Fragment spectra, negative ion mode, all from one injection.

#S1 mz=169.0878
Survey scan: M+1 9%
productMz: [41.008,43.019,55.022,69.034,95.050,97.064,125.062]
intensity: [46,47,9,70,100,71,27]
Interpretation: The ion is C9H13O3-. RT 103 s. Energy setting: 30.
Peak assignments: m/z 125.062 C7H9O2- (C2H4O lost) | m/z 95.050 C6H7O- (C3H6O2 lost) | m/z 69.034 C4H5O- | m/z 43.019 C2H3O-

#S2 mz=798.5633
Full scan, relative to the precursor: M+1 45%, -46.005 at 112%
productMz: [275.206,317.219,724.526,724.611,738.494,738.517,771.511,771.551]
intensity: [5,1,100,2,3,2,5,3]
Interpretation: The ion is C44H81NO9P-. Likely class: Glycerophospholipids. RT 119 s. Energy setting: 30.
Peak assignments: m/z 724.526 C41H75NO7P- (C3H6O2 lost)

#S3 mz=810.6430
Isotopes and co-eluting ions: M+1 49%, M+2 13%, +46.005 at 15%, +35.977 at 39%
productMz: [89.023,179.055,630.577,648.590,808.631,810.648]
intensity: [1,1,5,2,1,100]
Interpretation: [M-H]- of HexCer 41:2;O3, C47H89NO9. RT 107 s. Energy setting: 30.
Peak assignments: m/z 810.648 C47H88NO9- (precursor) | m/z 648.590 C41H78NO4- | m/z 179.055 C6H11O6- | m/z 89.023 C3H5O3-

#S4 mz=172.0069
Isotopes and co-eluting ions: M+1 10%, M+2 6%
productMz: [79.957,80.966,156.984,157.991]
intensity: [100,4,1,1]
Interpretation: C6H6NO3S-; most likely C6H7NO3S as [M-H]-. No structure assigned. RT 126 s. Energy setting: 30.
Peak assignments: m/z 80.966 HO3S- (C6H5N lost)
Chance of each structure for C6H7NO3S [M-H]-: Metanilic acid, Nc1cccc(S(=O)(=O)O)c1 31% | Sulfanilic acid, Nc1ccc(S(=O)(=O)O)cc1 17% | Aniline-2-sulfonic acid, Nc1ccccc1S(=O)(=O)O 11% | 7-azabicyclo[2.2.1]hepta-2,5-diene-2-sulfonic acid, O=S(=O)(O)C1=CC2C=CC1N2 3% | other 38%

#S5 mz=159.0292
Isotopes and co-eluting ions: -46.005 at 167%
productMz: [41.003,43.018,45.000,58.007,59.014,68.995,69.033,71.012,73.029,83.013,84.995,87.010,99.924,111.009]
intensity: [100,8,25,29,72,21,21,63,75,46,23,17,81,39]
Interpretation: The ion is C6H7O5-. RT 108 s. Energy setting: 30.
Peak assignments: m/z 111.009 C5H3O3- (CH4O2 lost) | m/z 87.010 C3H3O3- (C3H4O2 lost) | m/z 83.013 C4H3O2- (C2H4O3 lost) | m/z 73.029 C3H5O2- (C3H2O3 lost) | m/z 71.012 C3H3O2- (C3H4O3 lost) | m/z 59.014 C2H3O2- | m/z 43.018 C2H3O- | m/z 41.003 C2HO-

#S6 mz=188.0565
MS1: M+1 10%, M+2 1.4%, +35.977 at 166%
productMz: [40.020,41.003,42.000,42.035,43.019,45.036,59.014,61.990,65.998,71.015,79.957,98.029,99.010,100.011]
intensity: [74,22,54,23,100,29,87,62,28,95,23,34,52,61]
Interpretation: The ion is C7H10NO5-. RT 109 s. Energy setting: 30.
Peak assignments: m/z 99.010 C4H3O3- (C3H7NO2 lost) | m/z 71.015 C3H3O2- | m/z 65.998 C3NO- | m/z 59.014 C2H3O2- | m/z 45.036 C2H5O- | m/z 43.019 C2H3O- | m/z 42.035 C2H4N- | m/z 41.003 C2HO- | m/z 40.020 C2H2N-

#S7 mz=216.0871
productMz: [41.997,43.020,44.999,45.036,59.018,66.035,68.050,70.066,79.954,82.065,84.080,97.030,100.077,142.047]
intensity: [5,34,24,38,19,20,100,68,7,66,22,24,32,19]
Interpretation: The ion is C9H14NO5-. Likely class: Carboxylic acids and derivatives. RT 63 s. Energy setting: 30.
Peak assignments: m/z 100.077 C5H10NO- | m/z 97.030 C5H5O2- | m/z 82.065 C5H8N- | m/z 70.066 C4H8N- | m/z 68.050 C4H6N- | m/z 66.035 C4H4N- | m/z 45.036 C2H5O- | m/z 44.999 CHO2- | m/z 43.020 C2H3O-

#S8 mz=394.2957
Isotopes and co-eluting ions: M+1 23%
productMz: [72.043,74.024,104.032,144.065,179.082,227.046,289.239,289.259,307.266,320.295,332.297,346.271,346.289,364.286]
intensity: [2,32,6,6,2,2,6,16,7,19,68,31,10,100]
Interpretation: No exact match. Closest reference: FA 18:1 amide of serine ([M-H]- 368.2806), shifted by +26.0157 (+C2H2). Likely C23H41NO4, observed as [M-H]-. Suggests C2H2 more (two carbons and a double bond). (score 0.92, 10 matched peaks). RT 118 s. Energy setting: 30.
Peak assignments: m/z 364.286 C22H38NO3- (CH2O lost) | m/z 332.297 C22H38NO- (CH2O3 lost) | m/z 320.295 C21H38NO- (C2H2O3 lost) | m/z 307.266 C20H35O2- (C3H5NO2 lost) | m/z 74.024 C2H4NO2-

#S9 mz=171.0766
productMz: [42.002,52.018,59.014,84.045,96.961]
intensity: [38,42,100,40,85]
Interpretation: The ion is C7H11N2O3-. RT 67 s. Energy setting: 30.
Peak assignments: m/z 84.045 C4H6NO- (C3H5NO2 lost) | m/z 59.014 C2H3O2- | m/z 52.018 C3H2N-

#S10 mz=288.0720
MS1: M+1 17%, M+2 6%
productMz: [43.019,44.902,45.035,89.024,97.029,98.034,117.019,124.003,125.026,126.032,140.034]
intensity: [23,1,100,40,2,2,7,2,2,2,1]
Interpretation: Tentative composition C11H14NO8-. RT 68 s. Energy setting: 30.
Peak assignments: m/z 117.019 C4H5O4- | m/z 89.024 C3H5O3- | m/z 45.035 C2H5O- | m/z 43.019 C2H3O-

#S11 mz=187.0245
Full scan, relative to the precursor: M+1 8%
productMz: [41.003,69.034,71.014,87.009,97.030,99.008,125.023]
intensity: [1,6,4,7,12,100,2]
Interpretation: C7H7O6-; most likely C7H8O6 as [M-H]-. No structure assigned. RT 85 s. Energy setting: 30.
Peak assignments: m/z 99.008 C4H3O3- (C3H4O3 lost) | m/z 97.030 C5H5O2- (C2H2O4 lost) | m/z 87.009 C3H3O3- | m/z 71.014 C3H3O2- | m/z 69.034 C4H5O-
Chance of each structure for C7H8O6 [M-H]-: 2,4-dioxoheptanedioic acid, O=C(O)CCC(=O)CC(=O)C(=O)O (in silico) 12% | 2,4-dihydroxy-6-methylidene-5-oxooxane-2-carboxylic acid, C=C1OC(O)(C(=O)O)CC(O)C1=O 4% | other 84%

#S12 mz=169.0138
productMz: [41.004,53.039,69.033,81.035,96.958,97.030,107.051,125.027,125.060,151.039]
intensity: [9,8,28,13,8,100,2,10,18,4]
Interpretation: C7H5O5-; most likely C7H6O5 as [M-H]-. No structure assigned. RT 66 s. Energy setting: 30.
Peak assignments: m/z 97.030 C5H5O2- (C2O3 lost) | m/z 81.035 C5H5O- (C2O4 lost) | m/z 69.033 C4H5O- (C3O4 lost) | m/z 53.039 C4H5- | m/z 41.004 C2HO-

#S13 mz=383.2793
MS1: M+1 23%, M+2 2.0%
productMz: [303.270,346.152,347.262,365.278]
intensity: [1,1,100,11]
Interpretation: The ion is C22H39O5-. Likely class: Fatty Acyls. RT 94 s. Energy setting: 30.
Peak assignments: m/z 347.262 C22H35O3- (2 H2O lost)
Chance of each structure for C22H40O5 [M-H]-: 17,20-dimethyl Prostaglandin F1-alpha, CCCCC(C)CC(O)C=CC1C(O)CC(O)C1CCCCCCC(=O)O 10% | CCCCCC(O)CCC1C(O)CC(=O)C1CCCCCCCCC(=O)O (in silico) 7% | other 83%

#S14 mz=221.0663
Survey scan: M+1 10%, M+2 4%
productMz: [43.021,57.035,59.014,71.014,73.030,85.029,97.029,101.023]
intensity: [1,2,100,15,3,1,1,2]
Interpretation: C8H13O7-; most likely C8H14O7 as [M-H]-. No structure assigned. RT 109 s. Energy setting: 30.
Peak assignments: m/z 71.014 C3H3O2- | m/z 59.014 C2H3O2-
Chance of each structure for C8H14O7 [M-H]-: CC(=O)OC(C(=O)CO)C(O)C(O)CO (in silico) 11% | [(3S,4R,5R)-3,4,5,6-tetrahydroxy-2-oxohexyl] acetate, CC(=O)OCC(=O)C(O)C(O)C(O)CO 3% | other 86%

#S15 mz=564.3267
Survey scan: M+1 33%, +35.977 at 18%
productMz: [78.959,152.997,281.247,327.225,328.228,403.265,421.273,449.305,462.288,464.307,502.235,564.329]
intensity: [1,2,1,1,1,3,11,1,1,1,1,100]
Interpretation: C27H51NO9P-; most likely C27H52NO9P as [M-H]-. No structure assigned. RT 96 s. Energy setting: 30.
Peak assignments: m/z 564.329 C27H51NO9P- (precursor) | m/z 449.305 C23H46O6P- | m/z 421.273 C21H42O6P- | m/z 328.228 C14H35NO5P- | m/z 281.247 C18H33O2- | m/z 152.997 C3H6O5P- | m/z 78.959 O3P-

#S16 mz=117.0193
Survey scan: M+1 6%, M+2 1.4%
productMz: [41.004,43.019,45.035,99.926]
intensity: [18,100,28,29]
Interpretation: C4H5O4-; most likely C4H6O4 as [M-H]-. No structure assigned. RT 69 s. Energy setting: 30.
Peak assignments: m/z 45.035 C2H5O- (C2O3 lost) | m/z 43.019 C2H3O- (C2H2O3 lost) | m/z 41.004 C2HO- (C2H4O3 lost)
Chance of each structure for C4H6O4 [M-H]-: 2-ethoxy-2-oxoacetic acid, CCOC(=O)C(=O)O 19% | other 81%

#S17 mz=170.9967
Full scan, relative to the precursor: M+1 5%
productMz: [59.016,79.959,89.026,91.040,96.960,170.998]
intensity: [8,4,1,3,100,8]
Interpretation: The ion is C3H7O6S-. Likely class: Organic sulfuric acids and derivatives. RT 101 s. Energy setting: 30.
Peak assignments: m/z 170.998 C3H7O6S- (precursor) | m/z 96.960 HO4S- (C3H6O2 lost)

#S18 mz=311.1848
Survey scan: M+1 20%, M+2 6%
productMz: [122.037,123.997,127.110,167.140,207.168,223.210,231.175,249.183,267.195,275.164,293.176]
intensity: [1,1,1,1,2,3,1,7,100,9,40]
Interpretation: C17H27O5-; most likely C17H28O5 as [M-H]-. No structure assigned. RT 71 s. Energy setting: 30.
Peak assignments: m/z 293.176 C17H25O4- (H2O lost) | m/z 275.164 C17H23O3- (2 H2O lost) | m/z 267.195 C16H27O3- (CO2 lost)
Chance of each structure for C17H28O5 [M-H]-: 11-(2-hydroxy-3,4-dimethyl-5-oxofuran-2-yl)undecanoic acid, CC1=C(C)C(O)(CCCCCCCCCCC(=O)O)OC1=O 35% | other 65%

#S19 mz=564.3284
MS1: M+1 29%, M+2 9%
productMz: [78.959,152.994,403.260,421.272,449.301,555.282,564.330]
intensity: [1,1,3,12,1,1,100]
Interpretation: C27H51NO9P-; most likely C27H52NO9P as [M-H]-. No structure assigned. RT 64 s. Energy setting: 30.
Peak assignments: m/z 564.330 C27H51NO9P- (precursor) | m/z 449.301 C23H46O6P- | m/z 421.272 C21H42O6P- | m/z 403.260 C21H40O5P- | m/z 78.959 O3P-

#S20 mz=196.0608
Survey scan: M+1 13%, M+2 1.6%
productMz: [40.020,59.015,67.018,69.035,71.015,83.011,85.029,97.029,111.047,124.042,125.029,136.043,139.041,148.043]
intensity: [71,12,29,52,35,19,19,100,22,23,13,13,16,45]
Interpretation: The ion is C9H10NO4-. RT 71 s. Energy setting: 30.
Peak assignments: m/z 139.041 C7H7O3- (C2H3NO lost) | m/z 97.029 C5H5O2- (C4H5NO2 lost) | m/z 85.029 C4H5O2- | m/z 71.015 C3H3O2- | m/z 69.035 C4H5O- | m/z 67.018 C4H3O- | m/z 59.015 C2H3O2- | m/z 40.020 C2H2N-

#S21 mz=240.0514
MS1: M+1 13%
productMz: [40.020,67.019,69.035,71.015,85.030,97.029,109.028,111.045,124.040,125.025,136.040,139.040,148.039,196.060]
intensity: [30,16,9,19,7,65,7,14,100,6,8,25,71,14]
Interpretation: The ion is C10H10NO6-. RT 72 s. Energy setting: 30.
Peak assignments: m/z 148.039 C8H6NO2- (C2H4O4 lost) | m/z 139.040 C7H7O3- | m/z 136.040 C7H6NO2- | m/z 125.025 C6H5O3- | m/z 124.040 C6H6NO2- | m/z 111.045 C6H7O2- | m/z 97.029 C5H5O2- | m/z 85.030 C4H5O2- | m/z 71.015 C3H3O2- | m/z 69.035 C4H5O- | m/z 67.019 C4H3O- | m/z 40.020 C2H2N-

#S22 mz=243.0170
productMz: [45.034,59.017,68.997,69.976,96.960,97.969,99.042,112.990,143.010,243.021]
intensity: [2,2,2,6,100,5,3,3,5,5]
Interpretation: C6H11O8S-; most likely C6H12O8S as [M-H]-. No structure assigned. RT 93 s. Energy setting: 30.
Peak assignments: m/z 96.960 HO4S-
Chance of each structure for C6H12O8S [M-H]-: CC1OC(OS(=O)(=O)O)C(O)C(O)C1O 12% | CC1OC(O)C(O)C(OS(=O)(=O)O)C1O 7% | [(2S)-3,4,5-trihydroxyoxan-2-yl]methyl hydrogen sulfate, O=S(=O)(O)OCC1OCC(O)C(O)C1O 6% | CC(OS(=O)(=O)O)C(O)C(O)C(O)C=O 5% | other 70%

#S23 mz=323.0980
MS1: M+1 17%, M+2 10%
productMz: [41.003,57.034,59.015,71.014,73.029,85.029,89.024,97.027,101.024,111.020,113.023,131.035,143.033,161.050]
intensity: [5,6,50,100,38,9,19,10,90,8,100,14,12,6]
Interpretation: C12H19O10-; most likely C12H20O10 as [M-H]-. No structure assigned. RT 106 s. Energy setting: 30.
Peak assignments: m/z 131.035 C5H7O4- | m/z 113.023 C5H5O3- | m/z 101.024 C4H5O3- | m/z 89.024 C3H5O3- | m/z 85.029 C4H5O2- | m/z 73.029 C3H5O2- | m/z 71.014 C3H3O2- | m/z 59.015 C2H3O2- | m/z 57.034 C3H5O- | m/z 41.003 C2HO-
Chance of each structure for C12H20O10 [M-H]-: OC1C2COC3OC(COC(O2)C(O)C1O)C(O)C(O)C3O 17% | OCC1OC(O)C(O)C(O)C1OC1OC2COC(C2O)C1O 3% | other 80%

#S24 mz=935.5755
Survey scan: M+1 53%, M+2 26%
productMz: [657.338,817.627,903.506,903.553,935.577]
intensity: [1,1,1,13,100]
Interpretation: The ion is C48H89O13P2-. RT 81 s. Energy setting: 30.
Peak assignments: m/z 935.577 C48H89O13P2- (precursor) | m/z 903.553 C47H85O12P2- (CH4O lost)
Chance of each structure for C48H90O13P2 [M-H]-: CCCCCC=CCC=CCC=CCCCCC(=O)OCC(COP(=O)(O)OCC(O)COP(=O)(O)O)OC(=O)CCCCCCCCCCCCCCCCCCCCCCC 22% | CCCCCC=CCC=CCC=CCCCCC(=O)OC(COC(=O)CCCCCCCCCCCCCCCCCCCCCCC)COP(=O)(O)OCC(O)COP(=O)(O)O 6% | CCCCCC=CCC=CCC=CCCCCCCCCC(=O)OCC(COP(=O)(O)OCC(O)COP(=O)(O)O)OC(=O)CCCCCCCCCCCCCCCCCCC 3% | other 69%

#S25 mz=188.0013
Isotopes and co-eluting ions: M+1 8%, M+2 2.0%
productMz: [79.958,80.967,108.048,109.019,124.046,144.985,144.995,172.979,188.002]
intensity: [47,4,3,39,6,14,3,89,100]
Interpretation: C6H6NO4S-; most likely C6H7NO4S as [M-H]-. No structure assigned. RT 67 s. Energy setting: 30.
Peak assignments: m/z 188.002 C6H6NO4S- (precursor) | m/z 80.967 HO3S-
Chance of each structure for C6H7NO4S [M-H]-: 5-methoxypyridine-3-sulfonic acid, COc1cncc(S(=O)(=O)O)c1 22% | 6-methoxypyridine-3-sulfonic acid, COc1ccc(S(=O)(=O)O)cn1 17% | other 61%

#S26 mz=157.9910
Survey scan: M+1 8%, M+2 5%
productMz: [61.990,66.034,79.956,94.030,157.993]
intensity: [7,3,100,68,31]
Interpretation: C5H4NO3S-; most likely C5H5NO3S as [M-H]-. No structure assigned. Likely class: Pyridines and derivatives. RT 122 s. Energy setting: 30.
Peak assignments: m/z 157.993 C5H4NO3S- (precursor) | m/z 94.030 C5H4NO- (O2S lost)
Chance of each structure for C5H5NO3S [M-H]-: pyridine-3-sulfonic acid, O=S(=O)(O)c1cccnc1 21% | pyridine-2-sulfonic acid, O=S(=O)(O)c1ccccn1 6% | pyridine-4-sulfonic acid, O=S(=O)(O)c1ccncc1 5% | other 68%

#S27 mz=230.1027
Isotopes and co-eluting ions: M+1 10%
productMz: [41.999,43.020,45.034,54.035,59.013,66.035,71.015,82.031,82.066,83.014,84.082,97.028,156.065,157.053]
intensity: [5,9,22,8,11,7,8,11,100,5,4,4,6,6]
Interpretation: C10H16NO5-; most likely C10H17NO5 as [M-H]-. No structure assigned. RT 77 s. Energy setting: 30.
Peak assignments: m/z 84.082 C5H10N- | m/z 83.014 C4H3O2- | m/z 82.066 C5H8N- | m/z 82.031 C4H4NO- | m/z 71.015 C3H3O2- | m/z 66.035 C4H4N- | m/z 59.013 C2H3O2- | m/z 54.035 C3H4N- | m/z 45.034 C2H5O- | m/z 43.020 C2H3O- | m/z 41.999 CNO-
Chance of each structure for C10H17NO5 [M-H]-: CCOC(=O)C(=O)NC(CC(C)C)C(=O)O (in silico) 19% | other 81%

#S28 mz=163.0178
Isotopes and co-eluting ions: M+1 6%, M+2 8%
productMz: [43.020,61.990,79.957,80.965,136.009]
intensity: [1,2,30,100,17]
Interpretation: C4H7N2O3S-; most likely C4H8N2O3S as [M-H]-. No structure assigned. RT 77 s. Energy setting: 30.
Peak assignments: m/z 136.009 C3H6NO3S- (HCN lost) | m/z 80.965 HO3S- (C4H6N2 lost)
Chance of each structure for C4H8N2O3S [M-H]-: 2-(cyanomethylamino)ethanesulfonic acid, N#CCNCCS(=O)(=O)O 24% | N#CC(N)CCS(=O)(=O)O (in silico) 4% | other 72%

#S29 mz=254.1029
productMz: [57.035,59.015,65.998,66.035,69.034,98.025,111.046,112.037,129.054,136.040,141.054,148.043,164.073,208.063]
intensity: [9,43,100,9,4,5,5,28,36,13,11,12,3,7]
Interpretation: C12H16NO5-; most likely C12H17NO5 as [M-H]-. No structure assigned. RT 74 s. Energy setting: 30.
Peak assignments: m/z 208.063 C10H10NO4- (C2H6O lost) | m/z 141.054 C7H9O3- | m/z 136.040 C7H6NO2- | m/z 129.054 C6H9O3- | m/z 111.046 C6H7O2- | m/z 98.025 C4H4NO2- | m/z 69.034 C4H5O- | m/z 66.035 C4H4N- | m/z 65.998 C3NO- | m/z 59.015 C2H3O2- | m/z 57.035 C3H5O-

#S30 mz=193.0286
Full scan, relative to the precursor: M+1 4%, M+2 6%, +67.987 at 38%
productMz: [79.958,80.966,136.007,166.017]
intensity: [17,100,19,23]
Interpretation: C5H9N2O4S-; most likely C5H10N2O4S as [M-H]-. No structure assigned. RT 109 s. Energy setting: 30.
Peak assignments: m/z 166.017 C4H8NO4S- (HCN lost) | m/z 136.007 C3H6NO3S- (C2H3NO lost) | m/z 80.966 HO3S-

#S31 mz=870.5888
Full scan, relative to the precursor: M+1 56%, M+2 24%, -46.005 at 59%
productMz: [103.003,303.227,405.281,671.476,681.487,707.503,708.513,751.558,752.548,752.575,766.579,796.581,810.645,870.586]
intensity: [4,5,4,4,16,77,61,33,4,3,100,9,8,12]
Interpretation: The ion is C47H85NO11P-. Another ion of the same compound would help confirm this. RT 112 s. Energy setting: 30.
Peak assignments: m/z 870.586 C47H85NO11P- (precursor) | m/z 796.581 C45H83NO8P- (C2H2O3 lost) | m/z 707.503 C41H72O7P- | m/z 681.487 C39H70O7P-

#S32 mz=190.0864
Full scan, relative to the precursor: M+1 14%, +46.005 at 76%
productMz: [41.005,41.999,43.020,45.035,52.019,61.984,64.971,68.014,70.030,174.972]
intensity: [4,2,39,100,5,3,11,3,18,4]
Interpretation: Level 4: C11H12NO2-. RT 65 s. Energy setting: 30.
Peak assignments: m/z 70.030 C3H4NO- | m/z 52.019 C3H2N- | m/z 45.035 C2H5O- | m/z 43.020 C2H3O-

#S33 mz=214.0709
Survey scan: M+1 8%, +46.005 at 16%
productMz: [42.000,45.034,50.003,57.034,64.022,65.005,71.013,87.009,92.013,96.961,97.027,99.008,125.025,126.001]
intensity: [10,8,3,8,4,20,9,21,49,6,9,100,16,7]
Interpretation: Tentative composition C9H12NO5-. RT 66 s. Energy setting: 30.
Peak assignments: m/z 125.025 C6H5O3- (C3H7NO2 lost) | m/z 99.008 C4H3O3- | m/z 87.009 C3H3O3- | m/z 71.013 C3H3O2- | m/z 65.005 C4HO- | m/z 57.034 C3H5O- | m/z 45.034 C2H5O- | m/z 42.000 CNO-

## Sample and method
Instrument: ABI Sciex 6600 TripleTOF
Sample metadata: method: HILIC, negative mode; run type: pooled QC; sample source: holobiont; chromatography: HILIC; ACQUITY UPLC BEH Amide (100 x 2.1mm,1.7um); material: Holobiont
Title: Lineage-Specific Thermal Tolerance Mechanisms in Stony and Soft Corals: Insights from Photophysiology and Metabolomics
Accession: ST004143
